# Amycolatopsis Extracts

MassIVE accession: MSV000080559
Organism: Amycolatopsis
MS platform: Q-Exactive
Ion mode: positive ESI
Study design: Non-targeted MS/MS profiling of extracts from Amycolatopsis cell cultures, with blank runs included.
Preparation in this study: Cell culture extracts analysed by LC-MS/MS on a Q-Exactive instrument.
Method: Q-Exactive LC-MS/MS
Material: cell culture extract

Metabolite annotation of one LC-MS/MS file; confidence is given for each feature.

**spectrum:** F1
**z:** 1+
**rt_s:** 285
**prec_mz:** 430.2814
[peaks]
MZ 199.1329; height 100; annotation C11H19O3+
MZ 137.0962; height 42; annotation C9H13O+
MZ 215.1281; height 38; annotation C11H19O4+
MZ 143.0704; height 32; annotation C7H11O3+
MZ 200.1364; height 31
MZ 214.1522; height 30
MZ 213.1487; height 27; annotation C12H21O3+
MZ 181.1225; height 20; annotation C11H17O2+
MZ 125.0962; height 19; annotation C8H13O+
MZ 197.1173; height 18; annotation C11H17O3+
MZ 141.0909; height 17; annotation C8H13O2+
MZ 179.1067; height 16; annotation C11H15O2+
MZ 125.0598; height 13; annotation C7H9O2+
MZ 182.1258; height 11
MZ 85.0649; height 10; annotation C5H9O+
MZ 107.0855; height 8; annotation C8H11+
MZ 196.1411; height 8
MZ 217.1435; height 8
MZ 126.0994; height 7
MZ 153.1274; height 7; annotation C10H17O+
MZ 97.0649; height 7; annotation C6H9O+
MZ 109.1013; height 7; annotation C8H13+
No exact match. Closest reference: 2-[5-[2-[2-[5-(2-oxopropyl)oxolan-2-yl]propanoyloxy]butyl]oxolan-2-yl]propanoic acid, CCC(CC1CCC(C(C)C(=O)O)O1)OC(=O)C(C)C1CCC(CC(C)=O)O1 ([M+NH4]+ 416.2643), shifted by +14.0157 (+CH2). Ion C22H40NO7+, neutral C22H36O7. The formula is firmer than the structure.

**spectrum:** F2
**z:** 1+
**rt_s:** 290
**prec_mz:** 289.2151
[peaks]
MZ 289.2158; height 100; annotation C19H29O2+ (precursor)
MZ 215.1434; height 16; annotation C15H19O+ (loss of C4H10O)
MZ 271.2053; height 11; annotation C19H27O+ (loss of H2O)
MZ 85.0650; height 11; annotation C5H9O+
MZ 106.0863; height 5
MZ 233.1537; height 5; annotation C15H21O2+ (loss of C4H8)
MZ 95.0856; height 5; annotation C7H11+ (loss of C12H18O2)
MZ 109.1013; height 5; annotation C8H13+ (loss of C11H16O2)
MZ 189.1275; height 5; annotation C13H17O+ (loss of C6H12O)
MZ 253.1949; height 4; annotation C19H25+ (loss of 2 H2O)
MZ 243.2106; height 4; annotation C18H27+ (loss of CH2O2)
MZ 133.1012; height 4; annotation C10H13+ (loss of C9H16O2)
MZ 81.0701; height 4; annotation C6H9+
MZ 229.1597; height 3; annotation C16H21O+ (loss of C3H8O)
MZ 197.1325; height 3
MZ 88.0758; height 3
MZ 159.1168; height 3; annotation C12H15+ (loss of C7H14O2)
MZ 163.1118; height 3; annotation C11H15O+ (loss of C8H14O)
MZ 161.1327; height 3; annotation C12H17+ (loss of C7H12O2)
MZ 213.1637; height 3; annotation C16H21+ (loss of C3H8O2)
MZ 159.0807; height 3; annotation C11H11O+ (loss of C8H18O)
MZ 123.1169; height 3; annotation C9H15+ (loss of C10H14O2)
The ion is C19H29O2+. Confidence 1.00.

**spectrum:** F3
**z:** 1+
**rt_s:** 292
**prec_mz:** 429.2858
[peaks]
MZ 199.1329; height 100; annotation C11H19O3+
MZ 213.1486; height 90; annotation C12H21O3+
MZ 143.0704; height 67; annotation C7H11O3+
MZ 195.1380; height 32; annotation C12H19O2+
MZ 125.0597; height 29; annotation C7H9O2+
MZ 181.1224; height 18; annotation C11H17O2+
MZ 231.1592; height 15; annotation C12H23O4+ (loss of C11H18O3)
MZ 125.0962; height 15; annotation C8H13O+
MZ 139.1118; height 14; annotation C9H15O+
MZ 127.1117; height 14
MZ 121.1012; height 13; annotation C9H13+
MZ 99.0806; height 9; annotation C6H11O+
MZ 153.1274; height 9; annotation C10H17O+
MZ 109.1013; height 9; annotation C8H13+
MZ 85.0650; height 9; annotation C5H9O+
MZ 97.0647; height 8; annotation C6H9O+
MZ 135.1169; height 8; annotation C10H15+
MZ 83.0492; height 7; annotation C5H7O+
MZ 107.0856; height 7; annotation C8H11+
MZ 149.1326; height 7; annotation C11H17+
MZ 177.1275; height 6
MZ 93.0699; height 6; annotation C7H9+
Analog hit: Bonactin | CCC(O)CC1CCC(C(C)C(=O)OC(C)CC2CCC(C(C)C(=O)O)O2)O1 | [M+H]+ | delta +28.0313 | +C2H4. Likely C23H40O7, observed as [M+H]+. The scaffold is a hypothesis.

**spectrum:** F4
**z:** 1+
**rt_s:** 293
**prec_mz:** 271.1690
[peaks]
MZ 211.1119; height 100; annotation C15H15O+ (loss of C3H8O)
MZ 253.1586; height 60; annotation C18H21O+ (loss of H2O)
MZ 271.1689; height 57; annotation C18H23O2+ (precursor)
MZ 193.1013; height 8; annotation C15H13+ (loss of C3H10O2)
MZ 210.1041; height 7
MZ 211.1476; height 6; annotation C16H19+ (loss of C2H4O2)
MZ 183.1170; height 5; annotation C14H15+ (loss of C4H8O2)
MZ 169.1010; height 4; annotation C13H13+ (loss of C5H10O2)
The ion is C18H23O2+. Confidence 1.00.

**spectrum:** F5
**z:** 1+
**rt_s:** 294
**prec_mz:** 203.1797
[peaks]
MZ 203.1796; height 100; annotation C15H23+ (precursor)
MZ 147.1169; height 80; annotation C11H15+ (loss of C4H8)
MZ 105.0700; height 54; annotation C8H9+ (loss of C7H14)
MZ 161.1327; height 44; annotation C12H17+ (loss of C3H6)
MZ 95.0856; height 26; annotation C7H11+ (loss of C8H12)
MZ 107.0856; height 24; annotation C8H11+ (loss of C7H12)
MZ 119.0856; height 24; annotation C9H11+ (loss of C6H12)
MZ 133.1013; height 23; annotation C10H13+ (loss of C5H10)
MZ 109.1013; height 17; annotation C8H13+ (loss of C7H10)
MZ 81.0701; height 15; annotation C6H9+ (loss of C9H14)
MZ 121.1013; height 11; annotation C9H13+ (loss of C6H10)
MZ 175.1481; height 7; annotation C13H19+ (loss of C2H4)
MZ 123.1170; height 7; annotation C9H15+ (loss of C6H8)
MZ 93.0700; height 6; annotation C7H9+ (loss of C8H14)
MZ 91.0542; height 6; annotation C7H7+ (loss of C8H16)
MZ 161.0597; height 6
The ion is C15H23+. Confidence 1.00.

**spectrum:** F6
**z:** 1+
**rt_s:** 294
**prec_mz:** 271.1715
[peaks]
MZ 271.1688; height 100; annotation C18H23O2+ (precursor)
MZ 211.1119; height 98; annotation C15H15O+ (loss of C3H8O)
MZ 253.1584; height 72; annotation C18H21O+ (loss of H2O)
MZ 95.0856; height 26; annotation C7H11+ (loss of C11H12O2)
MZ 109.1012; height 19; annotation C8H13+ (loss of C10H10O2)
MZ 81.0700; height 16; annotation C6H9+ (loss of C12H14O2)
MZ 197.1325; height 16; annotation C15H17+ (loss of C3H6O2)
MZ 253.1949; height 16
MZ 183.1169; height 13; annotation C14H15+ (loss of C4H8O2)
MZ 169.1010; height 13; annotation C13H13+ (loss of C5H10O2)
MZ 131.0855; height 12; annotation C10H11+ (loss of C8H12O2)
MZ 211.1455; height 11
MZ 225.1849; height 10
MZ 83.0856; height 10; annotation C6H11+ (loss of C12H12O2)
MZ 147.1165; height 10; annotation C11H15+ (loss of C7H8O2)
MZ 171.1166; height 9; annotation C13H15+ (loss of C5H8O2)
MZ 155.0854; height 9; annotation C12H11+ (loss of C6H12O2)
MZ 215.1433; height 9; annotation C15H19O+ (loss of C3H4O)
MZ 145.1009; height 8; annotation C11H13+ (loss of C7H10O2)
MZ 243.2105; height 8
MZ 123.1168; height 8; annotation C9H15+ (loss of C9H8O2)
MZ 173.1324; height 8; annotation C13H17+ (loss of C5H6O2)
The ion is C18H23O2+. Confidence 1.00.

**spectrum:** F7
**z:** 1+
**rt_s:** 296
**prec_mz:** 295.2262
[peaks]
MZ 295.2258; height 100; annotation C18H31O3+ (precursor)
MZ 277.2159; height 97; annotation C18H29O2+ (loss of H2O)
MZ 81.0701; height 52; annotation C6H9+
MZ 95.0856; height 45; annotation C7H11+
MZ 93.0699; height 41; annotation C7H9+
MZ 109.1013; height 36; annotation C8H13+ (loss of C10H18O3)
MZ 107.0856; height 31; annotation C8H11+ (loss of C10H20O3)
MZ 179.1429; height 31; annotation C12H19O+ (loss of C6H12O2)
MZ 83.0857; height 30; annotation C6H11+
MZ 135.1168; height 25; annotation C10H15+ (loss of C8H16O3)
MZ 121.1011; height 24; annotation C9H13+ (loss of C9H18O3)
MZ 133.1013; height 24; annotation C10H13+ (loss of C8H18O3)
MZ 119.0855; height 23; annotation C9H11+ (loss of C9H20O3)
MZ 99.0805; height 22; annotation C6H11O+ (loss of C12H20O2)
MZ 151.1120; height 22; annotation C10H15O+ (loss of C8H16O2)
MZ 105.0700; height 21; annotation C8H9+ (loss of C10H22O3)
MZ 149.1326; height 20; annotation C11H17+ (loss of C7H14O3)
MZ 259.2052; height 19; annotation C18H27O+ (loss of 2 H2O)
MZ 97.1013; height 19; annotation C7H13+ (loss of C11H18O3)
MZ 79.0546; height 18; annotation C6H7+
MZ 105.0335; height 17; annotation C7H5O+ (loss of C11H26O2)
MZ 147.1172; height 17; annotation C11H15+ (loss of C7H16O3)
The ion is C18H31O3+. Confidence 1.00.

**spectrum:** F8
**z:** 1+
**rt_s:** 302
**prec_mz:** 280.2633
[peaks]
MZ 95.0856; height 100; annotation C7H11+ (loss of C11H23NO)
MZ 81.0701; height 93; annotation C6H9+ (loss of C12H25NO)
MZ 245.2265; height 80; annotation C18H29+ (loss of H2O + NH3)
MZ 263.2368; height 75; annotation C18H31O+ (loss of NH3)
MZ 109.1013; height 69; annotation C8H13+ (loss of C10H21NO)
MZ 280.2632; height 56; annotation C18H34NO+ (precursor)
MZ 83.0857; height 52; annotation C6H11+ (loss of C12H23NO)
MZ 97.1013; height 40; annotation C7H13+ (loss of C11H21NO)
MZ 123.1169; height 39; annotation C9H15+ (loss of C9H19NO)
MZ 133.1012; height 36; annotation C10H13+ (loss of C8H21NO)
MZ 121.1013; height 32; annotation C9H13+ (loss of C9H21NO)
MZ 147.1169; height 27; annotation C11H15+ (loss of C7H19NO)
MZ 119.0856; height 26; annotation C9H11+ (loss of C9H23NO)
MZ 135.1169; height 25; annotation C10H15+ (loss of C8H19NO)
MZ 161.1327; height 24
MZ 107.0856; height 24; annotation C8H11+ (loss of C10H23NO)
MZ 93.0700; height 24; annotation C7H9+ (loss of C11H25NO)
MZ 114.0914; height 19; annotation C6H12NO+ (loss of C12H22)
MZ 100.0758; height 19; annotation C5H10NO+ (loss of C13H24)
MZ 163.1482; height 19; annotation C12H19+ (loss of C6H15NO)
MZ 149.1326; height 18; annotation C11H17+ (loss of C7H17NO)
MZ 175.1483; height 18
The ion is C18H34NO+. Likely class: Fatty Acyls. Confidence 0.99.

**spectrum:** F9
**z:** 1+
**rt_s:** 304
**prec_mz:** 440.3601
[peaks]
MZ 89.0599; height 100; annotation C4H9O2+
MZ 133.0860; height 69; annotation C6H13O3+
MZ 85.1014; height 46; annotation C6H13+
MZ 423.3319; height 43; annotation C22H47O7+ (loss of NH3)
MZ 283.1747; height 28; annotation C12H27O7+ (loss of C10H23N)
MZ 177.1125; height 22; annotation C8H17O4+
MZ 173.1539; height 15; annotation C10H21O2+
MZ 83.0858; height 12; annotation C6H11+
MZ 353.1674; height 11
MZ 186.0911; height 11
MZ 117.0911; height 10; annotation C6H13O2+
MZ 201.1637; height 8; annotation C15H21+
MZ 159.1171; height 8; annotation C12H15+
MZ 115.1121; height 7; annotation C7H15O+
MZ 219.1742; height 7; annotation C15H23O+
MZ 335.1570; height 6
MZ 229.2169; height 6; annotation C14H29O2+
MZ 95.0855; height 5; annotation C7H11+
MZ 204.1029; height 5
MZ 109.1014; height 5; annotation C8H13+
MZ 97.1014; height 5; annotation C7H13+
MZ 141.1639; height 5; annotation C10H21+
Likely formula C22H46O7 ([M+NH4]+, ion C22H50NO7+). Likely class: Organooxygen compounds. Confidence 0.98.
Chance of each structure for C22H46O7 [M+NH4]+: CCCCCCCCCCOCCOCCOCCOCCOCCOCCO, p=0.44; CC(C)CCCCCCCOCCOCCOCCOCCOCCOCCO, p=0.05; something else, p=0.51

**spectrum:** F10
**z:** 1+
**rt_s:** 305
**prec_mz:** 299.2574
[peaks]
MZ 95.0856; height 100; annotation C7H11+
MZ 81.0701; height 86; annotation C6H9+
MZ 203.1797; height 79; annotation C15H23+ (loss of C3H12O3)
MZ 109.1013; height 59; annotation C8H13+ (loss of C10H22O3)
MZ 97.1013; height 56; annotation C7H13+
MZ 147.1169; height 52; annotation C11H15+ (loss of C7H20O3)
MZ 83.0858; height 50; annotation C6H11+
MZ 123.1170; height 36; annotation C9H15+ (loss of C9H20O3)
MZ 245.2265; height 36; annotation C18H29+ (loss of 3 H2O)
MZ 155.1432; height 35; annotation C10H19O+ (loss of C8H16O2)
MZ 299.2564; height 34; annotation C18H35O3+ (precursor)
MZ 263.2361; height 32; annotation C18H31O+ (loss of 2 H2O)
MZ 141.1275; height 32; annotation C9H17O+ (loss of C9H18O2)
MZ 133.1013; height 31; annotation C10H13+ (loss of C8H22O3)
MZ 282.2790; height 29
MZ 107.0856; height 28; annotation C8H11+ (loss of C10H24O3)
MZ 111.1170; height 26; annotation C8H15+ (loss of C10H20O3)
MZ 121.1013; height 26; annotation C9H13+ (loss of C9H22O3)
MZ 161.1327; height 23; annotation C12H17+ (loss of C6H18O3)
MZ 85.1014; height 21; annotation C6H13+
MZ 119.0857; height 20; annotation C9H11+ (loss of C9H24O3)
MZ 105.0700; height 19; annotation C8H9+ (loss of C10H26O3)
The ion is C18H35O3+. Likely class: Fatty Acyls. Confidence 1.00.

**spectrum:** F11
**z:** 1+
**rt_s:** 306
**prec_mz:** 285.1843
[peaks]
MZ 285.1845; height 100; annotation C19H25O2+ (precursor)
MZ 85.0650; height 20; annotation C5H9O+
MZ 225.1279; height 16; annotation C16H17O+ (loss of C3H8O)
MZ 239.2007; height 15
MZ 267.1728; height 13; annotation C19H23O+ (loss of H2O)
MZ 207.1171; height 7; annotation C16H15+ (loss of C3H10O2)
MZ 187.1119; height 7; annotation C13H15O+ (loss of C6H10O)
MZ 95.0857; height 7; annotation C7H11+ (loss of C12H14O2)
MZ 81.0702; height 5; annotation C6H9+
MZ 109.1014; height 5; annotation C8H13+ (loss of C11H12O2)
MZ 197.1326; height 4; annotation C15H17+ (loss of C4H8O2)
MZ 155.0856; height 4; annotation C12H11+ (loss of C7H14O2)
MZ 159.1169; height 4; annotation C12H15+ (loss of C7H10O2)
MZ 183.1172; height 4; annotation C14H15+ (loss of C5H10O2)
MZ 129.0912; height 4; annotation C7H13O2+ (loss of C12H12)
MZ 225.1618; height 4
MZ 211.1486; height 3; annotation C16H19+ (loss of C3H6O2)
MZ 249.1645; height 3; annotation C19H21+ (loss of 2 H2O)
MZ 243.1746; height 3; annotation C17H23O+ (loss of C2H2O)
MZ 268.2271; height 3
MZ 169.1009; height 3; annotation C13H13+ (loss of C6H12O2)
MZ 93.0700; height 3; annotation C7H9+ (loss of C12H16O2)
The ion is C19H25O2+. Confidence 0.98.
Chance of each structure for C19H24O2 [M+H]+: CC(C)c1ccc2c(c1)C(=O)CC1C(C)C(=O)CCC21C, p=0.16; something else, p=0.84

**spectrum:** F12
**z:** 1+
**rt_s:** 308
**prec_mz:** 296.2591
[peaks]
MZ 279.2316; height 100; annotation C18H31O2+ (loss of NH3)
MZ 95.0856; height 66; annotation C7H11+
MZ 81.0701; height 56; annotation C6H9+
MZ 109.1013; height 50; annotation C8H13+ (loss of C10H21NO2)
MZ 296.2583; height 29; annotation C18H34NO2+ (precursor)
MZ 135.1169; height 22; annotation C10H15+ (loss of C8H19NO2)
MZ 123.1169; height 21; annotation C9H15+ (loss of C9H19NO2)
MZ 113.0962; height 21; annotation C7H13O+ (loss of C11H21NO)
MZ 121.1013; height 20; annotation C9H13+ (loss of C9H21NO2)
MZ 85.1013; height 19; annotation C6H13+
MZ 149.1326; height 18; annotation C11H17+ (loss of C7H17NO2)
MZ 219.2110; height 18; annotation C16H27+ (loss of C2H7NO2)
MZ 83.0857; height 17; annotation C6H11+
MZ 261.2211; height 15; annotation C18H29O+ (loss of H2O + NH3)
MZ 127.1118; height 15; annotation C8H15O+ (loss of C10H19NO)
MZ 93.0700; height 14; annotation C7H9+
MZ 97.1013; height 14; annotation C7H13+ (loss of C11H21NO2)
MZ 237.2215; height 13; annotation C16H29O+ (loss of C2H5NO)
MZ 107.0856; height 13; annotation C8H11+ (loss of C10H23NO2)
MZ 133.1013; height 13; annotation C10H13+ (loss of C8H21NO2)
MZ 99.0805; height 13; annotation C6H11O+ (loss of C12H23NO)
MZ 125.0962; height 12; annotation C8H13O+ (loss of C10H21NO)
The ion is C18H34NO2+. Confidence 1.00.

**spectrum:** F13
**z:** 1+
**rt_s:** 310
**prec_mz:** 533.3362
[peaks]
MZ 98.9843; height 100; annotation H4O4P+
MZ 155.0469; height 17; annotation C4H12O4P+
MZ 211.1096; height 15; annotation C8H20O4P+
MZ 267.1719; height 10; annotation C12H28O4P+
The ion is C24H55O8P2+. Likely class: Organic phosphoric acids and derivatives. Confidence 0.99.
Chance of each structure for C12H27O4P [2M+H]+: Tributyl phosphate, CCCCOP(=O)(OCCCC)OCCCC, p=0.30; Triisobutyl phosphate, CC(C)COP(=O)(OCC(C)C)OCC(C)C, p=0.09; something else, p=0.61

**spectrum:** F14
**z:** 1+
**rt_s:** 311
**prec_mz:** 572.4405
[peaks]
MZ 89.0599; height 100; annotation C4H9O2+
MZ 133.0861; height 64; annotation C6H13O3+
MZ 85.1014; height 21; annotation C6H13+
MZ 177.1124; height 21; annotation C8H17O4+
MZ 87.0442; height 12; annotation C4H7O2+
MZ 555.4096; height 9; annotation C28H59O10+ (loss of NH3)
MZ 415.2543; height 8; annotation C18H39O10+ (loss of C10H23N)
MZ 117.0912; height 8; annotation C6H13O2+
MZ 273.2421; height 5; annotation C16H33O3+
MZ 221.1386; height 5; annotation C10H21O5+
MZ 447.3473; height 4
MZ 229.2166; height 4; annotation C14H29O2+
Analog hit: Polidocanol | CCCCCCCCCCCCOCCOCCOCCOCCOCCOCCOCCOCCOCCO | [M+NH4]+ | delta -28.0313 | -C2H4. Ion C28H62NO10+, neutral C28H58O10. Likely change: C2H4 fewer (chain two carbons shorter). The scaffold is a hypothesis.

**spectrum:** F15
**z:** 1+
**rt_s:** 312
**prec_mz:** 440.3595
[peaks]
MZ 89.0598; height 100; annotation C4H9O2+
MZ 133.0860; height 62; annotation C6H13O3+
MZ 283.1749; height 30; annotation C12H27O7+ (loss of C10H23N)
MZ 423.3318; height 21; annotation C22H47O7+ (loss of NH3)
MZ 177.1123; height 21; annotation C8H17O4+
MZ 85.1014; height 19; annotation C6H13+
MZ 229.2168; height 5; annotation C14H29O2+
MZ 87.0442; height 5; annotation C4H7O2+
Likely formula C22H46O7 ([M+NH4]+, ion C22H50NO7+). Likely class: Organooxygen compounds. Confidence 1.00.
Chance of each structure for C22H46O7 [M+NH4]+: CCCCCCCCCCOCCOCCOCCOCCOCCOCCO, p=0.45; CC(C)CCCCCCCOCCOCCOCCOCCOCCOCCO, p=0.06; something else, p=0.49

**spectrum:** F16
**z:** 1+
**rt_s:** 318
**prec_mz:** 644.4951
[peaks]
MZ 89.0598; height 100; annotation C4H9O2+
MZ 133.0860; height 75; annotation C6H13O3+
MZ 85.1013; height 27; annotation C6H13+
MZ 177.1122; height 26; annotation C8H17O4+
MZ 627.4682; height 10; annotation C32H67O11+ (loss of NH3)
MZ 117.0910; height 9; annotation C6H13O2+
MZ 87.0442; height 9; annotation C4H7O2+
MZ 644.4948; height 8; annotation C32H70NO11+ (precursor)
MZ 459.2802; height 7; annotation C20H43O11+ (loss of C12H27N)
MZ 221.1386; height 6; annotation C10H21O5+
MZ 97.1013; height 6; annotation C7H13+
MZ 301.2732; height 5; annotation C18H37O3+
MZ 111.1169; height 5; annotation C8H15+
MZ 99.1169; height 4; annotation C7H15+
MZ 257.2474; height 4; annotation C16H33O2+
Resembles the [M+NH4]+ spectrum of Polidocanol (CCCCCCCCCCCCOCCOCCOCCOCCOCCOCCOCCOCCOCCO, m/z 600.4681); the precursor differs by +C2H4O. That gives C32H66O11 ([M+NH4]+). Treat the relationship as a lead only.

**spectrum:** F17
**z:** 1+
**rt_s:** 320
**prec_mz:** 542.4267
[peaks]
MZ 89.0599; height 100; annotation C4H9O2+
MZ 133.0860; height 82; annotation C6H13O3+
MZ 85.1014; height 54; annotation C6H13+
MZ 177.1123; height 25; annotation C8H17O4+
MZ 327.2013; height 18; annotation C14H31O8+
MZ 87.0442; height 10; annotation C4H7O2+
MZ 525.4005; height 9; annotation C27H57O9+ (loss of NH3)
MZ 243.2323; height 6; annotation C15H31O2+
MZ 199.2058; height 6; annotation C13H27O+
MZ 221.1388; height 6; annotation C10H21O5+
MZ 99.1169; height 6; annotation C7H15+
MZ 103.0755; height 5; annotation C5H11O2+
MZ 131.0704; height 5; annotation C6H11O3+
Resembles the [M+NH4]+ spectrum of Polidocanol (CCCCCCCCCCCCOCCOCCOCCOCCOCCOCCOCCOCCOCCO, m/z 600.4681); the precursor differs by -C3H6O. That gives C27H56O9 ([M+NH4]+). The link is tentative.

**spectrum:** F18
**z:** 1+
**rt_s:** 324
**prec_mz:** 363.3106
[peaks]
MZ 89.0599; height 100
MZ 133.0860; height 49
MZ 195.1228; height 46; annotation C8H19O5+ (loss of C12H24)
MZ 85.1014; height 36; annotation C6H13+
MZ 363.3107; height 12; annotation C20H43O5+ (precursor)
MZ 177.1124; height 10
MZ 107.0704; height 7; annotation C4H11O3+
MZ 151.0968; height 6; annotation C6H15O4+
MZ 99.1170; height 4; annotation C7H15+
The ion is C20H43O5+. Likely class: Organooxygen compounds. Confidence 1.00.

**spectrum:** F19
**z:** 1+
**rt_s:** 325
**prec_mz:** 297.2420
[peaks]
MZ 121.1013; height 100; annotation C9H13+ (loss of C9H20O3)
MZ 233.2265; height 89; annotation C17H29+ (loss of CH2O2 + H2O)
MZ 95.0856; height 87; annotation C7H11+
MZ 135.1169; height 78; annotation C10H15+ (loss of C8H18O3)
MZ 81.0701; height 77; annotation C6H9+
MZ 251.2369; height 74; annotation C17H31O+ (loss of CH2O2)
MZ 107.0856; height 57; annotation C8H11+ (loss of C10H22O3)
MZ 83.0857; height 53; annotation C6H11+
MZ 93.0700; height 53; annotation C7H9+
MZ 109.1013; height 46; annotation C8H13+ (loss of C10H20O3)
MZ 279.2317; height 35; annotation C18H31O2+ (loss of H2O)
MZ 149.1326; height 33; annotation C11H17+ (loss of C7H16O3)
MZ 261.2212; height 33; annotation C18H29O+ (loss of 2 H2O)
MZ 167.1432; height 31; annotation C11H19O+ (loss of C7H14O2)
MZ 79.0545; height 31; annotation C6H7+
MZ 243.2108; height 29; annotation C18H27+ (loss of 3 H2O)
MZ 97.1013; height 26; annotation C7H13+
MZ 137.1326; height 24; annotation C10H17+ (loss of C8H16O3)
MZ 183.1743; height 20; annotation C12H23O+ (loss of C6H10O2)
MZ 123.1169; height 20; annotation C9H15+ (loss of C9H18O3)
MZ 183.1382; height 18; annotation C11H19O2+ (loss of C7H14O)
MZ 151.1482; height 16; annotation C11H19+ (loss of C7H14O3)
The ion is C18H33O3+. Confidence 1.00.

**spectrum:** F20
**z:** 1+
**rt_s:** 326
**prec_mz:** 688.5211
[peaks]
MZ 89.0598; height 100; annotation C4H9O2+
MZ 133.0860; height 58; annotation C6H13O3+
MZ 85.1014; height 26; annotation C6H13+
MZ 177.1123; height 20; annotation C8H17O4+
MZ 87.0442; height 10; annotation C4H7O2+
MZ 117.0911; height 10; annotation C6H13O2+
MZ 257.2474; height 8; annotation C16H33O2+
MZ 688.5215; height 5; annotation C34H74NO12+ (precursor)
MZ 221.1386; height 4; annotation C10H21O5+
MZ 301.2732; height 4; annotation C18H37O3+
MZ 671.4944; height 4; annotation C34H71O12+ (loss of NH3)
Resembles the [M+NH4]+ spectrum of Polidocanol (CCCCCCCCCCCCOCCOCCOCCOCCOCCOCCOCCOCCOCCO, m/z 600.4681); the precursor differs by +C4H8O2. Likely C34H70O12, observed as [M+NH4]+. The formula is firmer than the structure.

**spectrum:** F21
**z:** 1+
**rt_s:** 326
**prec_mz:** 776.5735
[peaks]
MZ 89.0598; height 100; annotation C4H9O2+
MZ 133.0860; height 56; annotation C6H13O3+
MZ 177.1123; height 19; annotation C8H17O4+
MZ 85.1014; height 16; annotation C6H13+
MZ 87.0442; height 12; annotation C4H7O2+
MZ 117.0910; height 10; annotation C6H13O2+
MZ 257.2475; height 7; annotation C16H33O2+
MZ 776.5751; height 5; annotation C38H82NO14+ (precursor)
MZ 301.2734; height 4; annotation C18H37O3+
MZ 131.0704; height 4; annotation C6H11O3+
Likely formula C38H78O14 ([M+NH4]+, ion C38H82NO14+). Likely class: Organooxygen compounds. Confidence 0.91.
Chance of each structure for C38H78O14 [M+NH4]+: CCCCCCCCCCCCOCCOCCOCCOCCOCCOCCOCCOCCOCCOCCOCCOCCOCCO, p=0.30; something else, p=0.70

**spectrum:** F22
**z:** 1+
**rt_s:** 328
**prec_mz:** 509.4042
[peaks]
MZ 89.0598; height 100
MZ 133.0860; height 60
MZ 85.1014; height 29; annotation C6H13+
MZ 177.1123; height 14
MZ 327.2012; height 5; annotation C14H31O8+ (loss of C13H26)
MZ 87.0442; height 4; annotation C4H7O2+
Likely formula C27H56O8 ([M+H]+, ion C27H57O8+). Likely class: Organooxygen compounds. Confidence 0.99.
Chance of each structure for C27H56O8 [M+H]+: CCCCCCCCCCCCCOCCOCCOCCOCCOCCOCCOCCO, p=0.13; CC(C)CCCCCCCCCCOCCOCCOCCOCCOCCOCCOCCO, p=0.09; something else, p=0.78

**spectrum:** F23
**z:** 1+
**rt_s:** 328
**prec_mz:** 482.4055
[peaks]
MZ 89.0598; height 100
MZ 133.0860; height 70
MZ 465.3788; height 35; annotation C25H53O7+ (loss of NH3)
MZ 85.1014; height 33; annotation C6H13+
MZ 283.1748; height 32; annotation C12H27O7+ (loss of C13H29N)
MZ 177.1123; height 24
MZ 99.1169; height 4; annotation C7H15+
MZ 111.1169; height 4; annotation C8H15+
MZ 271.2628; height 4
MZ 113.1325; height 4; annotation C8H17+
Likely formula C25H52O7 ([M+NH4]+, ion C25H56NO7+). Likely class: Organooxygen compounds. Confidence 0.99.
Chance of each structure for C25H52O7 [M+NH4]+: CCCCCCCCCCCCCOCCOCCOCCOCCOCCOCCO, p=0.30; CC(C)CCCCCCCCCCOCCOCCOCCOCCOCCOCCO, p=0.09; something else, p=0.61

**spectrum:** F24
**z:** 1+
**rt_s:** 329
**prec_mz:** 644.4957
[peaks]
MZ 89.0599; height 100; annotation C4H9O2+
MZ 133.0861; height 58; annotation C6H13O3+
MZ 177.1124; height 18; annotation C8H17O4+
MZ 85.1014; height 17; annotation C6H13+
MZ 117.0911; height 9; annotation C6H13O2+
MZ 87.0442; height 7; annotation C4H7O2+
MZ 627.4694; height 7; annotation C32H67O11+ (loss of NH3)
MZ 257.2478; height 6; annotation C16H33O2+
MZ 301.2729; height 5; annotation C18H37O3+
MZ 221.1386; height 4; annotation C10H21O5+
MZ 644.4957; height 4; annotation C32H70NO11+ (precursor)
Level 3: related to the [M+NH4]+ ion of Polidocanol, CCCCCCCCCCCCOCCOCCOCCOCCOCCOCCOCCOCCOCCO, with +C2H4O (+44.0262 Da). That gives C32H66O11 ([M+NH4]+). The scaffold is a hypothesis.

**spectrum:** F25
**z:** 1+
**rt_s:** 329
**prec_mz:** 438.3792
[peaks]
MZ 89.0598; height 100
MZ 133.0860; height 76
MZ 239.1491; height 49; annotation C10H23O6+ (loss of C13H29N)
MZ 421.3529; height 47; annotation C23H49O6+ (loss of NH3)
MZ 85.1014; height 36; annotation C6H13+
MZ 177.1123; height 15
MZ 151.0967; height 6; annotation C6H15O4+
MZ 99.1170; height 5; annotation C7H15+
MZ 195.1229; height 5; annotation C8H19O5+
Likely formula C23H48O6 ([M+NH4]+, ion C23H52NO6+). Likely class: Organooxygen compounds. Confidence 0.99.
Chance of each structure for C23H48O6 [M+NH4]+: 2-[2-[2-[2-(2-tridecoxyethoxy)ethoxy]ethoxy]ethoxy]ethanol, CCCCCCCCCCCCCOCCOCCOCCOCCOCCO, p=0.30; something else, p=0.70
